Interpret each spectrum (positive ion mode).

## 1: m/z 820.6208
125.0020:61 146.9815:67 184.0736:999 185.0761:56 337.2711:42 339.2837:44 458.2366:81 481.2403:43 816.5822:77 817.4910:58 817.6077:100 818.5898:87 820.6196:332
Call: Lipid PC O-40:6 (C48H86NO7P, [M+H]+); chains and positions are not fixed. Confidence 1.00. Eluted at 709 s.

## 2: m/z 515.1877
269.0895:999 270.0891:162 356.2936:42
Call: The ion is C26H28N4NaO6+. Confidence 0.90. Eluted at 242 s.

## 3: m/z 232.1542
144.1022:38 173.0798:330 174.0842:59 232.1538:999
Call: The ion is C11H22NO4+. Confidence 0.98. Eluted at 99 s.
Assigned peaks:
- 232.1538 C11H22NO4+ (precursor)
- 173.0798 C8H13O4+ loss of C3H9N
- 144.1022 C7H14NO2+ loss of C4H8O2

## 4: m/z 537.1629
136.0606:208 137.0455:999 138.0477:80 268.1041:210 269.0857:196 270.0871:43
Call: The ion is C20H25N8O10+. Class: Purine nucleosides. Confidence 0.91. Eluted at 41 s.
Candidates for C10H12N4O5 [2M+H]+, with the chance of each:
- Inosine, O=c1nc[nH]c2c1ncn2C1OC(CO)C(O)C1O 30%
- something else 70%

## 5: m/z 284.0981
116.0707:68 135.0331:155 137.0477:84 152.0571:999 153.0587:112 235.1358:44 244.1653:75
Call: Ion C10H14N5O5+, likely [M+H]+ of C10H13N5O5; structure open. Class: Purine nucleosides. Confidence 0.95. Eluted at 37 s.
Candidates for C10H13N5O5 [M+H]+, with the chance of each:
- Guanosine, Nc1nc2c(ncn2C2OC(CO)C(O)C2O)c(=O)[nH]1 41%
- something else 59%
Assigned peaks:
- 152.0571 C5H6N5O+
- 116.0707 C5H10NO2+

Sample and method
Source: Homo sapiens
Acquired on: maXis
Preparation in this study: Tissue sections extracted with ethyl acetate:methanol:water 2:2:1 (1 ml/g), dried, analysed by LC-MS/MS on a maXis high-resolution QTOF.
Sample metadata: clinical group: cystic fibrosis; extract: ethyl acetate:methanol:water 2:2:1; material: lung tissue
Title: Cystic Fibrosis Human lung tissue
